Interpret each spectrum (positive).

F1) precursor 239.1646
59.0497	6	C3H7O+ loss of C11H16O2
97.0650	3
101.0600	14	C5H9O2+ loss of C9H14O
105.0338	38	C7H5O+ loss of C7H18O2
121.1016	23	C9H13+ loss of C5H10O3
123.0808	100
124.0838	4
139.1124	6	C9H15O+ loss of C5H8O2
145.1016	3
149.0600	3
161.1329	3
163.0757	27
163.1123	10	C11H15O+ loss of C3H8O2
179.1070	2
181.1230	4
185.1325	3
203.1437	3
-> C14H23O3+; most likely C14H22O3 as [M+H]+. No structure assigned. Retention time: 3.9 min.
Chance of each structure for C14H22O3 [M+H]+: 0.11 2-[(3S,4R)-4-methyl-2-oxo-3-(3-oxobutyl)cyclohexyl]propanal, CC(=O)CCC1C(=O)C(C(C)C=O)CCC1C; 0.03 CC(=O)CC=C=C1C(C)(C)CC(O)CC1(C)O; 0.86 other

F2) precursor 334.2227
55.0548	18	C4H7+
57.0341	19	C3H5O+
59.0497	21	C3H7O+
69.0703	13	C5H9+
71.0496	18	C4H7O+
73.0651	15	C4H9O+
81.0702	13	C6H9+
85.0651	15	C5H9O+
95.0491	12	C6H7O+
95.0855	40	C7H11+
97.0650	100	C6H9O+
99.0441	47	C5H7O2+
99.0803	14	C6H11O+
101.0600	77	C5H9O2+
109.0652	33	C7H9O+
109.1013	11	C8H13+
111.0443	14	C6H7O2+
111.0808	23	C7H11O+
113.0600	85	C6H9O2+
115.0757	54	C6H11O2+
120.0808	11
121.1013	22	C9H13+
123.0808	70
125.0601	21	C7H9O2+
127.0759	10	C7H11O2+
131.0704	14	C6H11O3+
137.0968	20	C9H13O+ loss of C7H19NO5
169.0852	27
-> C16H32NO6+; most likely C16H28O6 as [M+NH4]+. No structure assigned. Retention time: 3.6 min.

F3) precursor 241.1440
85.0648	7	C5H9O+ loss of C8H12O3
93.0701	7	C7H9+ loss of C6H12O4
95.0856	18	C7H11+ loss of C6H10O4
97.0649	10	C6H9O+ loss of C7H12O3
100.1122	6
101.0599	6	C5H9O2+ loss of C8H12O2
103.0391	9	C4H7O3+ loss of C9H14O
107.0857	6	C8H11+ loss of C5H10O4
109.0651	11	C7H9O+ loss of C6H12O3
111.0443	13	C6H7O2+ loss of C7H14O2
111.0809	6	C7H11O+ loss of C6H10O3
113.0601	6	C6H9O2+ loss of C7H12O2
119.0857	20	C9H11+ loss of C4H10O4
121.1015	73	C9H13+ loss of C4H8O4
123.0808	100
124.0842	6
125.0601	5	C7H9O2+ loss of C6H12O2
127.0759	8	C7H11O2+ loss of C6H10O2
135.1170	6	C10H15+ loss of C3H6O4
137.0965	10	C9H13O+ loss of C4H8O3
139.1122	18	C9H15O+ loss of C4H6O3
145.1017	5	C11H13+ loss of C2H8O4
159.1170	14	C12H15+ loss of CH6O4
163.1119	23	C11H15O+ loss of C2H6O3
165.0916	10	C10H13O2+ loss of C3H8O2
177.1276	6	C12H17O+ loss of CH2O2 + H2O
183.1025	48	C10H15O3+ loss of C3H6O
205.1225	7	C13H17O2+ loss of 2 H2O
-> C13H21O4+; most likely C13H20O4 as [M+H]+. No structure assigned. Retention time: 3.8 min.

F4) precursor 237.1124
57.0341	5	C3H5O+ loss of C10H12O3
59.0497	60	C3H7O+ loss of C10H10O3
91.0542	6	C7H7+ loss of C6H10O4
95.0857	5	C7H11+ loss of C6H6O4
97.0650	6	C6H9O+ loss of C7H8O3
101.0599	6	C5H9O2+ loss of C8H8O2
105.0337	100	C7H5O+ loss of C6H12O3
106.0370	12
109.1009	4	C8H13+ loss of C5H4O4
111.0437	3
121.1015	10	C9H13+ loss of C4H4O4
123.0807	36
124.0840	3
133.1020	3
137.0970	3
139.1120	3
146.0606	5
147.0680	4
148.0634	9
149.0602	12	C9H9O2+ loss of C4H8O2
160.0762	3
161.0962	3
163.0757	73	C10H11O2+ loss of C3H6O2
163.1117	4	C11H15O+ loss of C2H2O3
164.0788	9
179.1071	5	C11H15O2+ loss of C2H2O2
180.1114	4
181.0842	5
-> C13H17O4+; most likely C13H16O4 as [M+H]+. No structure assigned. Likely class: Benzene and substituted derivatives. Retention time: 4.1 min.

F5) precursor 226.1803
55.0549	8	C4H7+ loss of C9H17NO2
81.0700	12	C6H9+ loss of C7H15NO2
83.0858	14	C6H11+ loss of C7H13NO2
85.0650	7	C5H9O+ loss of C8H15NO
93.0701	9	C7H9+ loss of C6H15NO2
95.0856	16	C7H11+ loss of C6H13NO2
97.0651	8	C6H9O+ loss of C7H15NO
97.1012	9	C7H13+ loss of C6H11NO2
107.0854	29	C8H11+ loss of C5H13NO2
109.0651	14	C7H9O+ loss of C6H15NO
109.1012	29	C8H13+ loss of C5H11NO2
119.0857	17	C9H11+ loss of C4H13NO2
121.1016	30	C9H13+ loss of C4H11NO2
123.0807	21
123.1165	9	C9H15+ loss of C4H9NO2
143.9872	6
149.0967	13	C10H13O+ loss of C3H11NO
149.1329	100	C11H17+ loss of C2H7NO2
150.1363	21
163.1480	17	C12H19+ loss of CH5NO2
169.0862	14
180.1748	38	C12H22N+ loss of CH2O2
189.1640	8
226.1804	17	precursor
-> Composition C13H24NO2+; not identified further. Retention time: 4.0 min.

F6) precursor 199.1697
57.0704	6	C4H9+ loss of C8H14O2
59.0496	7	C3H7O+ loss of C9H16O
69.0704	39	C5H9+ loss of C7H14O2
71.0495	8	C4H7O+ loss of C8H16O
81.0702	25	C6H9+ loss of C6H14O2
85.0651	10	C5H9O+ loss of C7H14O
93.0700	17	C7H9+ loss of C5H14O2
95.0857	30	C7H11+ loss of C5H12O2
97.0649	9	C6H9O+ loss of C6H14O
97.1011	8	C7H13+ loss of C5H10O2
107.0856	33	C8H11+ loss of C4H12O2
109.1016	6	C8H13+ loss of C4H10O2
111.0810	10	C7H11O+ loss of C5H12O
113.0959	8	C7H13O+ loss of C5H10O
121.1014	62	C9H13+ loss of C3H10O2
123.0807	30
123.1170	100	C9H15+ loss of C3H8O2
128.9510	14
130.9668	21
135.1167	8	C10H15+ loss of C2H8O2
137.1329	12	C10H17+ loss of C2H6O2
139.0760	9
139.1122	18	C9H15O+ loss of C3H8O
148.9773	15
158.1543	7
163.1481	46	C12H19+ loss of 2 H2O
172.0775	6
176.9598	6
-> C12H23O2+; most likely C12H22O2 as [M+H]+. No structure assigned. Retention time: 4.4 min.

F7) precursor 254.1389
57.0340	8	C3H5O+ loss of C10H15NO3
69.0703	9	C5H9+ loss of C8H11NO4
75.0444	3
87.0807	5	C5H11O+ loss of C8H9NO3
97.0650	36	C6H9O+ loss of C7H11NO3
105.0338	16	C7H5O+ loss of C6H15NO3
115.0757	100	C6H11O2+ loss of C7H9NO2
116.0790	2
123.0805	4
163.0756	27	C10H11O2+ loss of C3H9NO2
164.0792	2
-> C13H20NO4+; most likely C13H16O4 as [M+NH4]+. No structure assigned. Likely class: Benzene and substituted derivatives. Retention time: 4.2 min.

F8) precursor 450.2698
55.0548	10	C4H7+
59.0497	15	C3H7O+
67.0547	10	C5H7+
69.0703	10	C5H9+
71.0496	13	C4H7O+
79.0545	9	C6H7+
83.0494	8	C5H7O+
95.0857	28	C7H11+
97.0650	100	C6H9O+
99.0443	44	C5H7O2+
99.0810	11	C6H11O+
101.0599	39	C5H9O2+
107.0861	7	C8H11+
109.0651	20	C7H9O+
109.1013	10	C8H13+
111.0443	11	C6H7O2+
111.0807	22	C7H11O+
113.0601	34	C6H9O2+
115.0756	24	C6H11O2+
121.1013	8	C9H13+
123.0807	69
125.0603	8	C7H9O2+
127.0759	7	C7H11O2+
137.0969	22	C9H13O+
139.0757	9	C8H11O2+
141.0913	7	C8H13O2+
169.0862	15	C9H13O3+
234.1503	8	C14H20NO2+
-> C21H40NO9+; most likely C21H36O9 as [M+NH4]+. No structure assigned. Retention time: 3.6 min.

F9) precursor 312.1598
95.0856	3	C7H11+
115.0754	2	C6H11O2+ loss of C13H11NO
123.0805	4
181.0833	2
225.1269	8
225.1878	2
227.1451	2
256.1701	4	C17H22NO+ loss of C2O2
270.1109	2
284.1651	47	C18H22NO2+ loss of CO
285.1682	4
304.3087	2
312.1598	100	precursor
-> Composition C19H22NO3+; not identified further. Retention time: 4.1 min.

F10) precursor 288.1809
57.0341	7	C3H5O+
59.0496	7	C3H7O+
79.0546	7	C6H7+
83.0495	6	C5H7O+
95.0489	6	C6H7O+ loss of C8H19NO4
95.0855	23	C7H11+ loss of C7H15NO5
97.0649	34	C6H9O+ loss of C8H17NO4
99.0441	24	C5H7O2+ loss of C9H19NO3
99.0806	12	C6H11O+ loss of C8H15NO4
101.0600	33	C5H9O2+ loss of C9H17NO3
109.0650	21	C7H9O+ loss of C7H17NO4
109.1016	8	C8H13+ loss of C6H13NO5
111.0443	15	C6H7O2+ loss of C8H19NO3
111.0806	12	C7H11O+ loss of C7H15NO4
113.0599	31	C6H9O2+ loss of C8H17NO3
115.0756	10	C6H11O2+ loss of C8H15NO3
121.1015	14	C9H13+ loss of C5H13NO5
123.0808	29
123.1176	6	C9H15+ loss of C5H11NO5
127.0758	23	C7H11O2+ loss of C7H15NO3
137.0964	18	C9H13O+ loss of C5H13NO4
139.1121	16	C9H15O+ loss of C5H11NO4
167.1072	18	C10H15O2+ loss of C4H11NO3
169.0862	100	C9H13O3+ loss of C5H13NO2
185.1178	10	C10H17O3+ loss of C4H9NO2
209.1545	7	C13H21O2+ loss of CH5NO3
219.1011	6
227.1286	13	C12H19O4+ loss of C2H7NO
-> Composition C14H26NO5+; not identified further. Retention time: 3.7 min.

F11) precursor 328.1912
97.0648	3	C6H9O+
99.0439	1
109.1016	2
111.0805	2
123.0420	1
123.0807	3
150.0915	3	C9H12NO+ loss of C11H14O2
169.0861	1
183.0638	1
241.1228	4	C16H17O2+ loss of C4H9NO
255.1210	2
268.1333	3	C17H18NO2+ loss of C3H8O
283.1693	4	C19H23O2+ loss of CH3NO
285.1363	14	C17H19NO3+•
285.1725	7	C18H23NO2+•
286.1413	7
286.1737	2
300.1963	61	C19H26NO2+ loss of CO
301.1997	22
302.2029	2
313.1667	2
328.1912	100	precursor
-> Composition C20H26NO3+; not identified further. Retention time: 4.4 min.

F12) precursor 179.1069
79.0543	3
85.0286	27	C4H5O2+ loss of C7H10
93.0700	2
95.0854	2
97.1013	15	C7H13+ loss of C4H2O2
105.0335	9	C7H5O+ loss of C4H10O
111.9686	7
121.1013	13	C9H13+ loss of C2H2O2
123.0444	7	C7H7O2+ loss of C4H8
123.0807	100
124.0762	3
124.0844	3
138.1006	2
139.0761	9	C8H11O2+ loss of C3H4
139.1123	7
139.9638	2
145.1015	3
163.0754	2
163.1119	3
-> Composition C11H15O2+; not identified further. Retention time: 4.0 min.

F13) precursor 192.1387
72.0447	2
100.0759	6	C5H10NO+ loss of C7H8
107.9671	2
119.0495	100	C8H7O+ loss of C4H11N
120.0529	20
135.0444	2
192.1388	76	precursor
-> Composition C12H18NO+; not identified further. Likely class: Benzene and substituted derivatives. Retention time: 4.1 min.

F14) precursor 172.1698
57.0705	1	C4H9+ loss of C6H13NO
60.0448	2	C2H6NO+ loss of C8H16
69.0702	2	C5H9+ loss of C5H13NO
89.0712	2
93.0696	1	C7H9+ loss of C3H13NO
100.1122	13	C6H14N+ loss of C4H8O
107.0859	1
109.1012	2	C8H13+ loss of C2H9NO
111.0806	3
112.0842	1
116.1074	12	C6H14NO+ loss of C4H8
125.0964	2
130.1596	12	C8H20N+ loss of C2H2O
172.1699	100	precursor
-> C10H22NO+; most likely C10H21NO as [M+H]+. No structure assigned. Likely class: Carboxylic acids and derivatives. Retention time: 4.4 min.
Chance of each structure for C10H21NO [M+H]+: 0.37 N,N-Dibutylacetamide, CCCCN(CCCC)C(C)=O; 0.09 N-octylacetamide, CCCCCCCCNC(C)=O; 0.54 other

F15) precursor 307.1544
62.9378	3
69.0703	5	C5H9+
71.0494	5	C4H7O+
90.9163	4
95.0494	7	C6H7O+
97.0652	7	C6H9O+
99.0442	10	C5H7O2+
113.0597	18	C6H9O2+ loss of C11H14O3
125.0602	52	C7H9O2+ loss of C10H14O3
141.0553	21	C7H9O3+ loss of C10H14O2
167.1069	5	C10H15O2+ loss of C7H8O3
169.1932	4
185.0961	9	C13H13O+ loss of C4H10O4
193.0865	25	C11H13O3+ loss of C6H10O2
201.0913	4
203.1070	18	C13H15O2+ loss of C4H8O3
205.0513	4
229.0866	11	C14H13O3+ loss of C3H10O2
247.0974	20	C14H15O4+ loss of C3H8O
261.1106	5
289.1436	100	C17H21O4+ loss of H2O
290.1468	16
-> C17H23O5+; most likely C17H22O5 as [M+H]+. No structure assigned. Retention time: 4.3 min.

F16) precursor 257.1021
59.0497	12	C3H7O+ loss of C9H10O5
81.0700	3
95.0495	3
97.0650	5	C6H9O+ loss of C6H8O5
105.0339	10	C7H5O+ loss of C5H12O5
109.0650	19	C7H9O+ loss of C5H8O5
111.0806	4	C7H11O+ loss of C5H6O5
113.0600	4
123.0442	5	C7H7O2+ loss of C5H10O4
123.0808	6
137.0602	47	C8H9O2+ loss of C4H8O4
137.0964	9	C9H13O+ loss of C3H4O5
149.0597	3
153.0912	3
155.0702	11	C8H11O3+ loss of C4H6O3
163.0754	42	C10H11O2+ loss of C2H6O4
164.0789	7
165.0550	32	C9H9O3+ loss of C3H8O3
167.0340	7	C8H7O4+ loss of C4H10O2
169.0862	100	C9H13O3+ loss of C3H4O3
170.0902	5
175.0392	29	C10H7O3+ loss of C2H10O3
180.0794	3
183.0657	3
195.1022	3
197.0819	4	C10H13O4+ loss of C2H4O2
199.0605	9	C9H11O5+ loss of C3H6O
207.0663	18	C11H11O4+ loss of CH6O2
-> C12H17O6+; most likely C12H16O6 as [M+H]+. No structure assigned. Retention time: 4.0 min.
Chance of each structure for C12H16O6 [M+H]+: 0.08 COC(=O)C1C(C(=O)OC)C2(C)OC1(C)CC2=O; 0.04 COC(=O)C1C(=O)C=C(O)C(C(=O)OC)C1(C)C; 0.04 COC1=CC(=O)OC12OC(C)(OC)C(C)C21CO1 (in silico); 0.04 C=C1C2(OC(=O)C=C2OC)OC(C)(OC)C1(C)O (in silico); 0.80 other

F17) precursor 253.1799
69.0702	8	C5H9+ loss of C10H16O3
83.0857	6	C6H11+ loss of C9H14O3
85.0286	14
85.0653	7
93.0701	8	C7H9+ loss of C8H16O3
95.0857	8	C7H11+ loss of C8H14O3
97.0650	7	C6H9O+ loss of C9H16O2
107.0857	13	C8H11+ loss of C7H14O3
109.0650	14	C7H9O+ loss of C8H16O2
109.1015	51	C8H13+ loss of C7H12O3
111.0807	15	C7H11O+ loss of C8H14O2
119.0860	10	C9H11+ loss of C6H14O3
121.1014	24	C9H13+ loss of C6H12O3
123.0806	12
125.0599	6	C7H9O2+ loss of C8H16O
125.0962	6	C8H13O+ loss of C7H12O2
135.0808	7	C9H11O+ loss of C6H14O2
135.1172	13	C10H15+ loss of C5H10O3
137.0962	16	C9H13O+ loss of C6H12O2
149.1328	100	C11H17+ loss of C4H8O3
159.1169	27	C12H15+ loss of C3H10O3
167.1433	14	C11H19O+ loss of C4H6O2
175.1485	8
177.1277	48	C12H17O+ loss of C3H8O2
195.1382	10	C12H19O2+ loss of C3H6O
217.1580	7
235.1697	6	C15H23O2+ loss of H2O
253.1799	31	precursor
-> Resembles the [M+H-H2O]+ spectrum of 5-(6-Methyl-6-hydroxyheptyl)furan-2(5H)-one (CC(C)(O)CCCCCC1C=CC(=O)O1, m/z 195.1380); the precursor differs by +C3H6O. That gives C15H25O3+. The formula is firmer than the structure. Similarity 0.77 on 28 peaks. Retention time: 4.4 min.

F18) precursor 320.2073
55.0548	4
57.0340	22	C3H5O+
59.0496	6	C3H7O+
65.9968	3
67.0547	4
69.0339	4	C4H5O+
71.0495	4
73.0647	4
75.0442	3
83.0494	5	C5H7O+
85.0650	8	C5H9O+
95.0857	3
97.0651	32	C6H9O+
99.0444	16	C5H7O2+
99.0807	4	C6H11O+
101.0600	13	C5H9O2+
109.1015	3
111.0807	100	C7H11O+
113.0600	8	C6H9O2+
115.0756	7	C6H11O2+
121.1016	3
123.0805	8
123.1171	5	C9H15+ loss of C6H15NO6
125.0465	3
131.0699	3
137.0961	5	C9H13O+ loss of C6H17NO5
190.9115	3
263.1319	3
-> C15H30NO6+; most likely C15H26O6 as [M+NH4]+. No structure assigned. Retention time: 3.7 min.

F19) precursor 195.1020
79.0544	3
91.0542	7	C7H7+ loss of C4H8O3
107.0857	12	C8H11+ loss of C3H4O3
109.0651	4	C7H9O+ loss of C4H6O2
117.0701	7	C9H9+ loss of C2H6O3
119.0858	16	C9H11+ loss of C2H4O3
121.0651	7	C8H9O+ loss of C3H6O2
134.0729	4
135.0808	61	C9H11O+ loss of C2H4O2
136.0842	10
137.0602	9	C8H9O2+ loss of C3H6O
139.0758	3
145.0650	4
149.0964	100	C10H13O+ loss of CH2O2
150.0999	16
153.0912	5	C9H13O2+ loss of C2H2O
155.0704	7	C8H11O3+ loss of C3H4
159.0808	6	C11H11O+ loss of 2 H2O
162.0679	5
163.0756	15	C10H11O2+ loss of CH4O
164.0790	2
167.0709	6	C9H11O3+ loss of C2H4
167.1070	46	C10H15O2+ loss of CO
168.1103	6
177.0914	45	C11H13O2+ loss of H2O
178.0949	11
180.0782	3
195.1022	63	precursor
-> C11H15O3+; most likely C11H14O3 as [M+H]+. No structure assigned. Retention time: 4.0 min.

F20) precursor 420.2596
55.0548	14	C4H7+
57.0340	14	C3H5O+
59.0496	20	C3H7O+
69.0702	11	C5H9+
71.0497	11	C4H7O+
74.0967	12
85.0284	10	C4H5O2+
85.0651	8	C5H9O+
93.0700	12	C7H9+
95.0491	10	C6H7O+
95.0857	33	C7H11+
97.0650	100	C6H9O+
99.0443	45	C5H7O2+
99.0803	10	C6H11O+
101.0600	37	C5H9O2+
109.0651	32	C7H9O+
109.1013	16	C8H13+
111.0445	10	C6H7O2+
111.0806	19	C7H11O+
113.0601	40	C6H9O2+
115.0758	40	C6H11O2+
121.1013	14	C9H13+
123.0808	67
125.0600	17	C7H9O2+
127.0758	9	C7H11O2+
137.0967	18	C9H13O+
141.0914	12	C8H13O2+
169.0860	20	C9H13O3+
-> C20H38NO8+; most likely C20H34O8 as [M+NH4]+. No structure assigned. Retention time: 3.7 min.

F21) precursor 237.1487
85.0647	3
94.0288	25
95.0859	6	C7H11+ loss of C7H10O3
97.0648	5	C6H9O+ loss of C8H12O2
99.0807	2
101.0601	4	C5H9O2+ loss of C9H12O
105.0698	2
109.1012	4	C8H13+ loss of C6H8O3
119.0855	13	C9H11+ loss of C5H10O3
121.1018	5	C9H13+ loss of C5H8O3
123.0808	30
131.0860	4
133.1016	3
135.1171	15	C10H15+ loss of C4H6O3
137.0965	48	C9H13O+ loss of C5H8O2
138.0999	3
151.1119	3
159.1170	51	C12H15+ loss of C2H6O3
161.0961	12	C11H13O+ loss of C3H8O2
174.8721	3
177.1277	16	C12H17O+ loss of C2H4O2
179.1071	100	C11H15O2+ loss of C3H6O
180.1108	5
201.1271	3
205.0975	4
206.0813	4
219.1383	3
220.0773	4
-> Composition C14H21O3+; not identified further. Retention time: 3.7 min.

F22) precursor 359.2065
55.0549	13	C4H7+
57.0339	11	C3H5O+
93.0698	11	C7H9+
95.0855	42	C7H11+
97.0650	100	C6H9O+
99.0443	73	C5H7O2+
99.0804	9	C6H11O+
101.0601	34	C5H9O2+
105.0337	28	C7H5O+
109.0652	31	C7H9O+
109.1015	18	C8H13+
111.0446	10	C6H7O2+
111.0806	13	C7H11O+
113.0598	11	C6H9O2+
115.0758	52	C6H11O2+
121.1015	22	C9H13+
123.0807	69
125.0603	22	C7H9O2+
127.0755	14	C7H11O2+
133.1015	9	C10H13+
137.0968	31	C9H13O+
139.0756	10	C8H11O2+
141.0917	10	C8H13O2+
153.0913	18	C9H13O2+
159.1173	9	C12H15+
163.0757	93	C10H11O2+ loss of C8H20O5
169.0865	26	C9H13O3+ loss of C9H18O4
179.1063	12	C11H15O2+ loss of C7H16O5
-> Composition C18H31O7+; not identified further. Retention time: 3.8 min.

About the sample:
Species: Homo sapiens
MS platform: Q Exactive
Treatment: peroxymonosulfate bleaching
Material: tooth crown (enamel and dentin)
Method: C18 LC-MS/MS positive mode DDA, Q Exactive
Study: phase 3 300 human teeth samples
